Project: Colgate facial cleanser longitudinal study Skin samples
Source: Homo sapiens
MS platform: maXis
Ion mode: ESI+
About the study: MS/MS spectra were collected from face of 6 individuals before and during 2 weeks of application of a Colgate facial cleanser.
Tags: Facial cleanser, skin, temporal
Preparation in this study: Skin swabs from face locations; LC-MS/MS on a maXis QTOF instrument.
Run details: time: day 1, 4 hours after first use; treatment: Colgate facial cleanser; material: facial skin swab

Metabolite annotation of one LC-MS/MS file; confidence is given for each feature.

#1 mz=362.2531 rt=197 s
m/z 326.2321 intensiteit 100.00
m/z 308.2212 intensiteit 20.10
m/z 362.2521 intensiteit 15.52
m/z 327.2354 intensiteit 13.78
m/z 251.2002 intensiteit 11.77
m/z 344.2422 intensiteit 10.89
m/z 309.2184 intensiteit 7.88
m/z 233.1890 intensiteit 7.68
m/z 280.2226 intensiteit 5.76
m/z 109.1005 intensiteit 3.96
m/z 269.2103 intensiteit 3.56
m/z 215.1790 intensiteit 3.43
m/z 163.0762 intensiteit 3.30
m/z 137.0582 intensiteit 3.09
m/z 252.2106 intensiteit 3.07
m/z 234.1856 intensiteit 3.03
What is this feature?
C18H36NO6+; most likely C18H35NO6 as [M+H]+. No structure assigned. Likely class: Carboxylic acids and derivatives.
Peaks: 362.2521 = C18H36NO6+ precursor | 344.2422 = C18H34NO5+ (H2O lost) | 326.2321 = C18H32NO4+ (2 H2O lost) | 308.2212 = C18H30NO3+ (3 H2O lost) | 251.2002 = C16H27O2+ (C2H9NO4 lost) | 233.1890 = C16H25O+ (C2H11NO5 lost)
Ranked candidates for C18H35NO6 [M+H]+: O=C(O)CNC(=O)CCCCCCCC(O)C(O)CCCCCCO (in silico) (17%) | something else (83%)

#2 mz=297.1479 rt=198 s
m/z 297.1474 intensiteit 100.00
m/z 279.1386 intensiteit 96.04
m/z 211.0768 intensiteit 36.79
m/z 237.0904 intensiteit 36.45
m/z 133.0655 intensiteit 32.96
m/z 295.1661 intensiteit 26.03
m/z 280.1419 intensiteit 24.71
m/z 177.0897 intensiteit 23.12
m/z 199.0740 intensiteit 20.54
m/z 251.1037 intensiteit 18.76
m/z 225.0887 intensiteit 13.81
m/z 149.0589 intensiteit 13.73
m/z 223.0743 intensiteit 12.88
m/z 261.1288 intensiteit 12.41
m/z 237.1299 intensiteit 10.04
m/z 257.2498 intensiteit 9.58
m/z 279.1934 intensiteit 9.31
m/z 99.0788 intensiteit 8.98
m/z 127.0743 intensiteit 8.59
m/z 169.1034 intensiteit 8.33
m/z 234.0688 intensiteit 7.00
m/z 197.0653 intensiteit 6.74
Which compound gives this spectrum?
Composition C19H21O3+; not identified further.
Peaks: 297.1474 = C19H21O3+ precursor | 279.1386 = C19H19O2+ (H2O lost) | 261.1288 = C19H17O+ (2 H2O lost) | 237.0904 = C16H13O2+ (C3H8O lost) | 223.0743 = C15H11O2+ (C4H10O lost) | 211.0768 = C14H11O2+ (C5H10O lost) | 199.0740 = C13H11O2+ (C6H10O lost) | 177.0897 = C11H13O2+ (C8H8O lost) | 149.0589 = C9H9O2+ (C10H12O lost) | 133.0655 = C9H9O+ (C10H12O2 lost) | 127.0743 = C7H11O2+ (C12H10O lost)

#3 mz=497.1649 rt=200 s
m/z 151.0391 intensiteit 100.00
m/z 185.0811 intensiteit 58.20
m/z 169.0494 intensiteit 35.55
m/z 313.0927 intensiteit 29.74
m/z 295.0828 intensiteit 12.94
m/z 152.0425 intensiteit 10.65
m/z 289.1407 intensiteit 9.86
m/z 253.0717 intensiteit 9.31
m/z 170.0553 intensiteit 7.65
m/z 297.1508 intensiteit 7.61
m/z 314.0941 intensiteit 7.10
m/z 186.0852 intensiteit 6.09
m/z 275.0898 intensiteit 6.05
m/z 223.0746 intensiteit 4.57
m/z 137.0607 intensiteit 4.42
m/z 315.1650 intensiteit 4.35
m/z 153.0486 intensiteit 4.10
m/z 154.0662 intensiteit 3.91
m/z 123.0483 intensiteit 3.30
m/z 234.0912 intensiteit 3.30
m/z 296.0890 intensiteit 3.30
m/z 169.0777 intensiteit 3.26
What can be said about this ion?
C23H29O12+; most likely C23H28O12 as [M+H]+. No structure assigned. Likely class: Tannins.
Peaks: 313.0927 = C14H17O8+ (C9H12O4 lost) | 295.0828 = C14H15O7+ | 289.1407 = C17H21O4+ | 275.0898 = C15H15O5+ | 253.0717 = C12H13O6+ | 223.0746 = C15H11O2+ | 185.0811 = C9H13O4+ | 169.0494 = C8H9O4+ | 151.0391 = C8H7O3+ | 137.0607 = C8H9O2+
Ranked candidates for C23H28O12 [M+H]+: COc1cc(C(=O)OCC2OC(Oc3cc(OC)c(OC)c(OC)c3)C(O)C(O)C2O)ccc1O (44%) | something else (56%)

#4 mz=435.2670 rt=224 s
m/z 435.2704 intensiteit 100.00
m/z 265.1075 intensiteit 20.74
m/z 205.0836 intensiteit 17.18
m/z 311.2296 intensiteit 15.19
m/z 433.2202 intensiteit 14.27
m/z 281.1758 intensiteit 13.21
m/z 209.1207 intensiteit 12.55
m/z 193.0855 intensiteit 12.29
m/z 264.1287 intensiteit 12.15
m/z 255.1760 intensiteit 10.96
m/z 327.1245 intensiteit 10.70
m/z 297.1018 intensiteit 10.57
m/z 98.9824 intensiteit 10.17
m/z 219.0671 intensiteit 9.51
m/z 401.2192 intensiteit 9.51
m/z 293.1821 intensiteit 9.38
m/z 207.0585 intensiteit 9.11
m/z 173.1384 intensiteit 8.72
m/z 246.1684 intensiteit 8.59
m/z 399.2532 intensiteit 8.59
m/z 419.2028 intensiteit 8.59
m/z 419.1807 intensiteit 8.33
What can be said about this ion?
Unknown.

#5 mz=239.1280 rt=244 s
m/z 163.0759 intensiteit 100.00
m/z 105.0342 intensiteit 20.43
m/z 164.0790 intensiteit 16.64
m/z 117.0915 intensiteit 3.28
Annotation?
C13H19O4+; most likely C13H18O4 as [M+H]+. No structure assigned. Likely class: Benzene and substituted derivatives.
Peaks: 163.0759 = C10H11O2+ (C3H8O2 lost) | 105.0342 = C7H5O+ (C6H14O3 lost)
Ranked candidates for C13H18O4 [M+H]+: 1-(2-hydroxypropoxy)propan-2-yl benzoate, CC(O)COCC(C)OC(=O)c1ccccc1 (30%) | 3-(3-hydroxypropoxy)propyl benzoate, O=C(OCCCOCCCO)c1ccccc1 (12%) | 2-(2-hydroxypropoxy)propyl benzoate, CC(O)COC(C)COC(=O)c1ccccc1 (6%) | 1-(1-hydroxypropan-2-yloxy)propan-2-yl benzoate, CC(CO)OCC(C)OC(=O)c1ccccc1 (6%) | 2-(1-hydroxypropan-2-yloxy)propyl benzoate, CC(CO)OC(C)COC(=O)c1ccccc1 (3%) | something else (43%)

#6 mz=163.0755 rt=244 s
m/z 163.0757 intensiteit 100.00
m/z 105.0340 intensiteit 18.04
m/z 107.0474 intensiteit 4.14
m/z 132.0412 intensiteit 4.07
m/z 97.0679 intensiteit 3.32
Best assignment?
Composition C10H11O2+; not identified further. May be an in-source fragment.
Peaks: 163.0757 = C10H11O2+ precursor | 105.0340 = C7H5O+ (C3H6O lost)

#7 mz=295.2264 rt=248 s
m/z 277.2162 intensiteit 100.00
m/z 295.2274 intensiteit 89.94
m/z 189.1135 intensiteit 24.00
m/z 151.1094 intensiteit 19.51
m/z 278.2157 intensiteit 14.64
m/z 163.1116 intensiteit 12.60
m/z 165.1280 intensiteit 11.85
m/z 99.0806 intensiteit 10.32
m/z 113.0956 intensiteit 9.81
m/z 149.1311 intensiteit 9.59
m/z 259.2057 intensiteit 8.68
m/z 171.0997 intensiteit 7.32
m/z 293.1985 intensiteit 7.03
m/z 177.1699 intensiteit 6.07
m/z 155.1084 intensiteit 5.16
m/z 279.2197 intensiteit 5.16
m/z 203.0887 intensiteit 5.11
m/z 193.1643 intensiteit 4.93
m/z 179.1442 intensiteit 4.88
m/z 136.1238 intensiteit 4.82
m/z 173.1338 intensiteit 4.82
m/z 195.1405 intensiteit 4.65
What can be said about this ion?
Composition C18H31O3+; not identified further.
Peaks: 295.2274 = C18H31O3+ precursor | 277.2162 = C18H29O2+ (H2O lost) | 259.2057 = C18H27O+ (2 H2O lost) | 179.1442 = C12H19O+ (C6H12O2 lost) | 165.1280 = C11H17O+ (C7H14O2 lost) | 163.1116 = C11H15O+ (C7H16O2 lost) | 149.1311 = C11H17+ (C7H14O3 lost) | 113.0956 = C7H13O+ (C11H18O2 lost) | 99.0806 = C6H11O+ (C12H20O2 lost)

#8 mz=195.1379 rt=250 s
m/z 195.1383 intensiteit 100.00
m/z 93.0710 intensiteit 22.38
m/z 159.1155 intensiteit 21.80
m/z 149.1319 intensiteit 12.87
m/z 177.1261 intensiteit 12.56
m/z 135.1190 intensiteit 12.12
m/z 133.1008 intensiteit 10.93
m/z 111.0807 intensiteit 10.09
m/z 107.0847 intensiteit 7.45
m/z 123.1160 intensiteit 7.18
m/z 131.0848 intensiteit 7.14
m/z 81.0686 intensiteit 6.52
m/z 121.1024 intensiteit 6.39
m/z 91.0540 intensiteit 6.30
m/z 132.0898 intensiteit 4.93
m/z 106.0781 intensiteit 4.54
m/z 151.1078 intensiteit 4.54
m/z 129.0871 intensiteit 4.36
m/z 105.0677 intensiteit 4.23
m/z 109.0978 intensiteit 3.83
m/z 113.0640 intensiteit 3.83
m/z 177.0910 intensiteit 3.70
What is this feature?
Composition C12H19O2+; not identified further.
Peaks: 195.1383 = C12H19O2+ precursor | 177.1261 = C12H17O+ (H2O lost) | 159.1155 = C12H15+ (2 H2O lost) | 149.1319 = C11H17+ (CH2O2 lost) | 133.1008 = C10H13+ (C2H6O2 lost) | 131.0848 = C10H11+ (C2H8O2 lost) | 123.1160 = C9H15+ (C3H4O2 lost) | 111.0807 = C7H11O+ (C5H8O lost) | 107.0847 = C8H11+ (C4H8O2 lost) | 93.0710 = C7H9+ (C5H10O2 lost) | 91.0540 = C7H7+ (C5H12O2 lost) | 81.0686 = C6H9+ (C6H10O2 lost)

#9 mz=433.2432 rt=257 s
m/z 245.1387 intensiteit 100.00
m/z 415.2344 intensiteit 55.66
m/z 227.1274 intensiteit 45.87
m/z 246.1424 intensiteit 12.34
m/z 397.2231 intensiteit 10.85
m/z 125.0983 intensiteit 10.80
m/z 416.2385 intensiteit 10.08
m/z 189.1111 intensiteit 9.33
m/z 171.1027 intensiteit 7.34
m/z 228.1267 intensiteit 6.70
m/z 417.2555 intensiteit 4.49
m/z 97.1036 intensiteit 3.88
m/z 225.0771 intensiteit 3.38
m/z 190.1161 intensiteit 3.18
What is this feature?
Tentative composition C21H37O9+.
Peaks: 415.2344 = C21H35O8+ (H2O lost) | 397.2231 = C21H33O7+ (2 H2O lost) | 245.1387 = C12H21O5+ (C9H16O4 lost) | 227.1274 = C12H19O4+ | 189.1111 = C9H17O4+ | 171.1027 = C9H15O3+

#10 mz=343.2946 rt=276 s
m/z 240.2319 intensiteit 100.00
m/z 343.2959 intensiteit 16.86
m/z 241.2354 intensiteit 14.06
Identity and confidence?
Composition C19H39N2O3+; not identified further. Likely class: Carboxylic acids and derivatives.
Peaks: 343.2959 = C19H39N2O3+ precursor | 240.2319 = C15H30NO+ (C4H9NO2 lost)

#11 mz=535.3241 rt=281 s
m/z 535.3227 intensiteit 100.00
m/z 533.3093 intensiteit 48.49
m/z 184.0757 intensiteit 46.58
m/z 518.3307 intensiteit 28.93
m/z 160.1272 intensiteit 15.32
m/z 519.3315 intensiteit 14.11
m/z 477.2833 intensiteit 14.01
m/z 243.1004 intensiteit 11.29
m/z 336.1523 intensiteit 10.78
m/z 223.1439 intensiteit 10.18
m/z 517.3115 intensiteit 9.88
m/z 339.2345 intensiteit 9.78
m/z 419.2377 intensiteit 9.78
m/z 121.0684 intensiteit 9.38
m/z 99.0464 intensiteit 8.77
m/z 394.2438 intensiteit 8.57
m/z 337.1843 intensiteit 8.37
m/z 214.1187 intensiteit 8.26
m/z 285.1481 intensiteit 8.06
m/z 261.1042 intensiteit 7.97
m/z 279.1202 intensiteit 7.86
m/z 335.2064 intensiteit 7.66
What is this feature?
Unassigned.

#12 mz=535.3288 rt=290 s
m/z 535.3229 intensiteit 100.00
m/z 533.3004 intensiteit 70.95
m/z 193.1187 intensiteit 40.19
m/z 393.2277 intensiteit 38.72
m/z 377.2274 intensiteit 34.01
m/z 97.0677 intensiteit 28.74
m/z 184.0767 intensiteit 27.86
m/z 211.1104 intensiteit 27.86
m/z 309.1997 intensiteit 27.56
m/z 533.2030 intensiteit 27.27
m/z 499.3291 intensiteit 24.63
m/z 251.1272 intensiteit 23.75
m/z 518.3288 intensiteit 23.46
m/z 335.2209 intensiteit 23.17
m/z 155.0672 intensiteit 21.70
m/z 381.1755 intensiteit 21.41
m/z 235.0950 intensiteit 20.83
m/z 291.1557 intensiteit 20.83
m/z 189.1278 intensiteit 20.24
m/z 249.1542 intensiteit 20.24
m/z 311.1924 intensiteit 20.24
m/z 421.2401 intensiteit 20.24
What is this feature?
No annotation.

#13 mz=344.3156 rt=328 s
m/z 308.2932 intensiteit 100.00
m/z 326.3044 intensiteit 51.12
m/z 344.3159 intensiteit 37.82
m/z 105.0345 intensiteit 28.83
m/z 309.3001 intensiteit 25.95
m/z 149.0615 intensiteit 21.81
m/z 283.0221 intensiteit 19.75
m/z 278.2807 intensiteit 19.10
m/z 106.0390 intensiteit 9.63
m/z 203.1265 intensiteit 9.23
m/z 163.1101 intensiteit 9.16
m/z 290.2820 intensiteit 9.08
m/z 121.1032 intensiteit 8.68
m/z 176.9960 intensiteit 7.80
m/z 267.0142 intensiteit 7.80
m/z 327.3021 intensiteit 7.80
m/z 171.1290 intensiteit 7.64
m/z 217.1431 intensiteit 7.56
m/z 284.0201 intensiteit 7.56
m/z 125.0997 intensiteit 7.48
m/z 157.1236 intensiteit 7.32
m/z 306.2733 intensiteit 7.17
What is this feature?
Composition C20H42NO3+; not identified further.
Peaks: 344.3159 = C20H42NO3+ precursor | 326.3044 = C20H40NO2+ (H2O lost) | 308.2932 = C20H38NO+ (2 H2O lost) | 290.2820 = C20H36N+ (3 H2O lost)

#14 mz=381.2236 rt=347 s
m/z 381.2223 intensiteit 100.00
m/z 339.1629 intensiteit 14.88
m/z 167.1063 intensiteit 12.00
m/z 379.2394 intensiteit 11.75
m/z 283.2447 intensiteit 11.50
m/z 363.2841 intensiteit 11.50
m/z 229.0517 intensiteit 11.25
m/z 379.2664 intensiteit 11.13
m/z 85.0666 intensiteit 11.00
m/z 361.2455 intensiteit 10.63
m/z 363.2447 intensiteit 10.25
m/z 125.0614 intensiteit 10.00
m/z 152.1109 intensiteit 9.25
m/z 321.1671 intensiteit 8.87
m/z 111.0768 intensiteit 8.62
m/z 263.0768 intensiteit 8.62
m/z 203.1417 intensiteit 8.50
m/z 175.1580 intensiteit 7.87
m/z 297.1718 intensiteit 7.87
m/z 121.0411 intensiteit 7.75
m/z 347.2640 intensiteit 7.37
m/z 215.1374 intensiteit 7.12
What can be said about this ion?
No confident match or formula.

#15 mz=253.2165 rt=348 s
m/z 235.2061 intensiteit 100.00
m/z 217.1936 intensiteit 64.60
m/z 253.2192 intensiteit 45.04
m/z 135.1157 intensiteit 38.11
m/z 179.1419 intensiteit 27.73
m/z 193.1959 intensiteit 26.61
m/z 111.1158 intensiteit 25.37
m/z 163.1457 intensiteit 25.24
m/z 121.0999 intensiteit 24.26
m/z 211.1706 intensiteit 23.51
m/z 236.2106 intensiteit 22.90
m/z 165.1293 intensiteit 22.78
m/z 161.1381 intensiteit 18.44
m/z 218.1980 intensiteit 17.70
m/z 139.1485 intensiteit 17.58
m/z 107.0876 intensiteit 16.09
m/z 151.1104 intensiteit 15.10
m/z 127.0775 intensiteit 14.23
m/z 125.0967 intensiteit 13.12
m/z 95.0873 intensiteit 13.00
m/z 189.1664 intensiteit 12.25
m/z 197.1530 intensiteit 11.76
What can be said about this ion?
Composition C16H29O2+; not identified further.
Peaks: 235.2061 = C16H27O+ (H2O lost) | 217.1936 = C16H25+ (2 H2O lost) | 211.1706 = C13H23O2+ (C3H6 lost) | 197.1530 = C12H21O2+ (C4H8 lost) | 193.1959 = C14H25+ (C2H4O2 lost) | 179.1419 = C12H19O+ (C4H10O lost) | 151.1104 = C10H15O+ (C6H14O lost) | 139.1485 = C10H19+ (C6H10O2 lost) | 135.1157 = C10H15+ (C6H14O2 lost) | 125.0967 = C8H13O+ (C8H16O lost) | 121.0999 = C9H13+ (C7H16O2 lost) | 111.1158 = C8H15+ (C8H14O2 lost)

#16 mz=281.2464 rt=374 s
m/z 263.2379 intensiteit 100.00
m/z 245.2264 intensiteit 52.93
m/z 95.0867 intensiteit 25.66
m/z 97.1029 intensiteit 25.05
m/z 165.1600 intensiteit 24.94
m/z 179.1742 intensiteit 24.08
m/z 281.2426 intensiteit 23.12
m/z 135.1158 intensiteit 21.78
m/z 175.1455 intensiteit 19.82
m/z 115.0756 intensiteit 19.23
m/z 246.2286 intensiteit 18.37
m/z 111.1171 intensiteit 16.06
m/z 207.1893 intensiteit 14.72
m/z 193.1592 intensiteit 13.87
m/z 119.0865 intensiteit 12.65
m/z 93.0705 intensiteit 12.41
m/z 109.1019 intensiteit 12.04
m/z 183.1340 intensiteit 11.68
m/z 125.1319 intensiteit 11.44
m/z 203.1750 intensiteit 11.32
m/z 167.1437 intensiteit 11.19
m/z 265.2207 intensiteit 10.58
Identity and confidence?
Composition C18H33O2+; not identified further.
Peaks: 263.2379 = C18H31O+ (H2O lost) | 245.2264 = C18H29+ (2 H2O lost) | 193.1592 = C13H21O+ (C5H12O lost) | 167.1437 = C11H19O+ (C7H14O lost) | 135.1158 = C10H15+ (C8H18O2 lost) | 125.1319 = C9H17+ (C9H16O2 lost) | 119.0865 = C9H11+ (C9H22O2 lost) | 115.0756 = C6H11O2+ (C12H22 lost) | 111.1171 = C8H15+ (C10H18O2 lost) | 109.1019 = C8H13+ (C10H20O2 lost) | 95.0867 = C7H11+ (C11H22O2 lost) | 93.0705 = C7H9+ (C11H24O2 lost)

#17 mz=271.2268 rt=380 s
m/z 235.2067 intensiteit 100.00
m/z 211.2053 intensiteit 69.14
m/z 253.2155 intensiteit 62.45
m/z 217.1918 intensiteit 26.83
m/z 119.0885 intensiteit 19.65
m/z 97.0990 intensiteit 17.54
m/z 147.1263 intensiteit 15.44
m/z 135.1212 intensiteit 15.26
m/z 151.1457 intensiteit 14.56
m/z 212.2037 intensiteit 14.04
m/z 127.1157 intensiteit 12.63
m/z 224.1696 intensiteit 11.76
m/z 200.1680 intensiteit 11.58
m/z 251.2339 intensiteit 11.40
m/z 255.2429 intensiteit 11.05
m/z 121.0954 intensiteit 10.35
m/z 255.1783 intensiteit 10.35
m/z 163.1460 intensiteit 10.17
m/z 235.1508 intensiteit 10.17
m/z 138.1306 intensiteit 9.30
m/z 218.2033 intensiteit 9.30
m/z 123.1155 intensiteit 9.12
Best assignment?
Composition C16H31O3+; not identified further.
Peaks: 253.2155 = C16H29O2+ (H2O lost) | 235.2067 = C16H27O+ (2 H2O lost) | 211.2053 = C14H27O+ (C2H4O2 lost) | 123.1155 = C9H15+ (C7H16O3 lost)
Ranked candidates for C16H30O3 [M+H]+: 8-Oxohexadecanoic acid, CCCCCCCCC(=O)CCCCCCC(=O)O (7%) | 16-oxohexadecanoic acid, O=CCCCCCCCCCCCCCCC(=O)O (5%) | something else (88%)

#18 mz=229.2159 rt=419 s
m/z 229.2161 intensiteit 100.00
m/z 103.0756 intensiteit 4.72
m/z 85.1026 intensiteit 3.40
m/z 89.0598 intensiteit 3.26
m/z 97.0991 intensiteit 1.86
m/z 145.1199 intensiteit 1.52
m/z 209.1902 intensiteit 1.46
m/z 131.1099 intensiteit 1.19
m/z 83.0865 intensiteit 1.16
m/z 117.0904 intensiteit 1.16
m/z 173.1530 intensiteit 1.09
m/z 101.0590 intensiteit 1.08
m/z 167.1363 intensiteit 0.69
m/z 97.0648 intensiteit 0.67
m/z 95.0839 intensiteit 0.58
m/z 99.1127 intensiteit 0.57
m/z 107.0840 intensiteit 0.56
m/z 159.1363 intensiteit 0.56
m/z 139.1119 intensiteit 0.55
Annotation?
Composition C14H29O2+; not identified further. Likely class: Fatty Acyls.
Peaks: 229.2161 = C14H29O2+ precursor | 173.1530 = C10H21O2+ (C4H8 lost) | 117.0904 = C6H13O2+ (C8H16 lost) | 103.0756 = C5H11O2+ (C9H18 lost) | 101.0590 = C5H9O2+ (C9H20 lost) | 97.0648 = C6H9O+ (C8H20O lost) | 83.0865 = C6H11+ (C8H18O2 lost)

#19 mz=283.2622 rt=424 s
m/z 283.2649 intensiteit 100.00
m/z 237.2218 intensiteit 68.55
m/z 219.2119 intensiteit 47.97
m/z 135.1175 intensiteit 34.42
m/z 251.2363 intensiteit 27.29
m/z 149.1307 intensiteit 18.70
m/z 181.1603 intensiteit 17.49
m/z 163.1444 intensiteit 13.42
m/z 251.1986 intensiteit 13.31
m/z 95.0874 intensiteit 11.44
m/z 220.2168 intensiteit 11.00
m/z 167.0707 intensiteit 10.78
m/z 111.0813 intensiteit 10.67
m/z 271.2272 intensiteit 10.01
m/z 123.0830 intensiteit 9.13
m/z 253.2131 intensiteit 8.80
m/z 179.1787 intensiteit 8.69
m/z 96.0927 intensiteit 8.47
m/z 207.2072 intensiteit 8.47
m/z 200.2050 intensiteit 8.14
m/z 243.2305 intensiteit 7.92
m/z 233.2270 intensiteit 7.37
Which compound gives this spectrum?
Composition C18H35O2+; not identified further.
Peaks: 283.2649 = C18H35O2+ precursor | 251.2363 = C17H31O+ (CH4O lost) | 243.2305 = C15H31O2+ (C3H4 lost) | 237.2218 = C16H29O+ (C2H6O lost) | 233.2270 = C17H29+ (CH6O2 lost) | 219.2119 = C16H27+ (C2H8O2 lost) | 179.1787 = C13H23+ (C5H12O2 lost) | 135.1175 = C10H15+ (C8H20O2 lost) | 111.0813 = C7H11O+ (C11H24O lost)

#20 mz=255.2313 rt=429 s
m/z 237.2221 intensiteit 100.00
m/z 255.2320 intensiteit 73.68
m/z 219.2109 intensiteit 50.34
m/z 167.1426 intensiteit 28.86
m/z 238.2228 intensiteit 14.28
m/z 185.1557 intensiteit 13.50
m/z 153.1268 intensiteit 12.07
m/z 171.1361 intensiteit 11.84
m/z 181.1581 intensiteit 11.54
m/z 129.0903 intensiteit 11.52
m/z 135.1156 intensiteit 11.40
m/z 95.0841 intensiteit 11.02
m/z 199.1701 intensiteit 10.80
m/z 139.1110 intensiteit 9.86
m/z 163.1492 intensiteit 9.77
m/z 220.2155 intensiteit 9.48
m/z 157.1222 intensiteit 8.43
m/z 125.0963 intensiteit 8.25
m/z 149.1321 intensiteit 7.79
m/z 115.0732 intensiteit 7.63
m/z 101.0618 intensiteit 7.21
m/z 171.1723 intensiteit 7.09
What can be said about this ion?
Composition C16H31O2+; not identified further.
Peaks: 255.2320 = C16H31O2+ precursor | 237.2221 = C16H29O+ (H2O lost) | 219.2109 = C16H27+ (2 H2O lost) | 199.1701 = C12H23O2+ (C4H8 lost) | 181.1581 = C12H21O+ (C4H10O lost) | 167.1426 = C11H19O+ (C5H12O lost) | 157.1222 = C9H17O2+ (C7H14 lost) | 153.1268 = C10H17O+ (C6H14O lost) | 139.1110 = C9H15O+ (C7H16O lost) | 135.1156 = C10H15+ (C6H16O2 lost) | 129.0903 = C7H13O2+ (C9H18 lost) | 125.0963 = C8H13O+ (C8H18O lost) | 95.0841 = C7H11+ (C9H20O2 lost)

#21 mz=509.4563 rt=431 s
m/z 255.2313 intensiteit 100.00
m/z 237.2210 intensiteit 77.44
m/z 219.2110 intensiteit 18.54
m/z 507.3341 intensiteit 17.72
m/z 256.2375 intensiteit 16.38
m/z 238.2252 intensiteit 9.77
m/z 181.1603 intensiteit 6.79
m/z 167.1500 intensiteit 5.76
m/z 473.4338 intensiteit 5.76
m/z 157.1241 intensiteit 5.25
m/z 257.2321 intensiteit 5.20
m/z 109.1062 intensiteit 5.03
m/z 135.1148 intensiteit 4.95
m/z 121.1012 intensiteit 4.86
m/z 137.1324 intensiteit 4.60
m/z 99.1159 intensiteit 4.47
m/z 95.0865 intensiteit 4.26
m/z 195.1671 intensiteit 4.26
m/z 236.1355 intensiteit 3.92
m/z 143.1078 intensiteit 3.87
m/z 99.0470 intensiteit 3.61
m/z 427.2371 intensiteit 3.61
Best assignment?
Composition C32H61O4+; not identified further.
Peaks: 473.4338 = C32H57O2+ (2 H2O lost) | 255.2313 = C16H31O2+ | 237.2210 = C16H29O+ | 219.2110 = C16H27+ | 137.1324 = C10H17+ | 121.1012 = C9H13+ | 99.1159 = C7H15+ | 95.0865 = C7H11+

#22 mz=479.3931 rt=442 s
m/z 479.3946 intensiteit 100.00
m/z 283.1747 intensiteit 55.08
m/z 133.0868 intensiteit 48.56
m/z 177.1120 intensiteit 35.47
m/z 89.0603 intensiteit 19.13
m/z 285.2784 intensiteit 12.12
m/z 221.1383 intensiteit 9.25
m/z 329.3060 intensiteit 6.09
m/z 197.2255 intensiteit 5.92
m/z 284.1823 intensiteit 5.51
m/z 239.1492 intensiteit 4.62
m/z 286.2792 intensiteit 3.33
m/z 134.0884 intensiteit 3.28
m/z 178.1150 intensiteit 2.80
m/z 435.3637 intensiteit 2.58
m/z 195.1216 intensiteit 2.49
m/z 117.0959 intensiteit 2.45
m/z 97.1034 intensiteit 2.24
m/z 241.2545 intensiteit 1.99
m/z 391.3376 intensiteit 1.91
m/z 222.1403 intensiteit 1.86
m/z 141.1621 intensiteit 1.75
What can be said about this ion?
C26H55O7+; most likely C26H54O7 as [M+H]+. No structure assigned. Likely class: Organooxygen compounds.
Peaks: 479.3946 = C26H55O7+ precursor | 435.3637 = C24H51O6+ (C2H4O lost) | 329.3060 = C20H41O3+ (C6H14O4 lost) | 285.2784 = C18H37O2+ (C8H18O5 lost) | 283.1747 = C12H27O7+ (C14H28 lost) | 239.1492 = C10H23O6+ | 197.2255 = C14H29+ | 195.1216 = C8H19O5+
Ranked candidates for C26H54O7 [M+H]+: 3,6,9,12,15,18-Hexaoxadotriacontan-1-ol, CCCCCCCCCCCCCCOCCOCCOCCOCCOCCOCCO (47%) | something else (53%)

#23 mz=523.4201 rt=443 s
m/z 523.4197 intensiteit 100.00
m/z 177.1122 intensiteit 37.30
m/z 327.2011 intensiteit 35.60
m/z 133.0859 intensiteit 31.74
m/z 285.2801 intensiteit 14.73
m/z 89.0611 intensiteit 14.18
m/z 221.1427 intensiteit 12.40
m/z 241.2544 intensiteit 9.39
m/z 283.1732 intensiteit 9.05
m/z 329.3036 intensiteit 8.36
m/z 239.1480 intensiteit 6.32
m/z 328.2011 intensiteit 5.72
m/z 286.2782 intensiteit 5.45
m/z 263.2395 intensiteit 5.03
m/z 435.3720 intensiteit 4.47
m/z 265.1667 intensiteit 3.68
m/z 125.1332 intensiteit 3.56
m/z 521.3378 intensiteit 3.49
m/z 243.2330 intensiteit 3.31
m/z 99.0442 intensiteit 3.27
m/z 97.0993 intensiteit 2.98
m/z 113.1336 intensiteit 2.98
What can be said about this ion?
C28H59O8+; most likely C28H58O8 as [M+H]+. No structure assigned. Likely class: Organooxygen compounds.
Peaks: 523.4197 = C28H59O8+ precursor | 329.3036 = C20H41O3+ (C8H18O5 lost) | 327.2011 = C14H31O8+ (C14H28 lost) | 285.2801 = C18H37O2+ | 283.1732 = C12H27O7+ | 243.2330 = C15H31O2+ | 239.1480 = C10H23O6+ | 125.1332 = C9H17+ | 113.1336 = C8H17+ | 99.0442 = C5H7O2+
Ranked candidates for C28H58O8 [M+H]+: CCCCCCCCCCCCCCOCCOCCOCCOCCOCCOCCOCCO (45%) | something else (55%)

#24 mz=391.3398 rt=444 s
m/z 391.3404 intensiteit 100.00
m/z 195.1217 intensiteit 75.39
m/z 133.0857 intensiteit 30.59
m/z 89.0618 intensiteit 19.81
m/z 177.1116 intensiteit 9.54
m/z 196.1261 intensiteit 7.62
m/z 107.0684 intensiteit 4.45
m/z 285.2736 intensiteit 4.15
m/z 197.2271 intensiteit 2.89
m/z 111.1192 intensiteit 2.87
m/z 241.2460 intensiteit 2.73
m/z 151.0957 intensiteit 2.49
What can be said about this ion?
C22H47O5+; most likely C22H46O5 as [M+H]+. No structure assigned. Likely class: Organooxygen compounds.
Peaks: 391.3404 = C22H47O5+ precursor | 195.1217 = C8H19O5+ (C14H28 lost)
Ranked candidates for C22H46O5 [M+H]+: 2-[2-[2-(2-tetradecoxyethoxy)ethoxy]ethoxy]ethanol, CCCCCCCCCCCCCCOCCOCCOCCOCCO (48%) | something else (52%)

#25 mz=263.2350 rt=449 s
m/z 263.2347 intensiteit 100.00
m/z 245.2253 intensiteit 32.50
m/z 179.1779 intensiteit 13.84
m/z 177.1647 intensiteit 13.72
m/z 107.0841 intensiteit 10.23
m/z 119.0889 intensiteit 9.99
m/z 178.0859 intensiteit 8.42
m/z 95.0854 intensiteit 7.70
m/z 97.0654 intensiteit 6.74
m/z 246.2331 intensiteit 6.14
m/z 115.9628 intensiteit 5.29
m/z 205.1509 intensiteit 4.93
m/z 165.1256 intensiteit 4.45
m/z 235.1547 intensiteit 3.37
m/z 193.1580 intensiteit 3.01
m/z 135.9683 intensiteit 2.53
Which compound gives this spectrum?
Tentative composition C18H31O+.
Peaks: 263.2347 = C18H31O+ precursor | 245.2253 = C18H29+ (H2O lost) | 193.1580 = C13H21O+ (C5H10 lost) | 179.1779 = C13H23+ (C5H8O lost) | 177.1647 = C13H21+ (C5H10O lost) | 107.0841 = C8H11+ (C10H20O lost) | 97.0654 = C6H9O+ (C12H22 lost) | 95.0854 = C7H11+ (C11H20O lost)
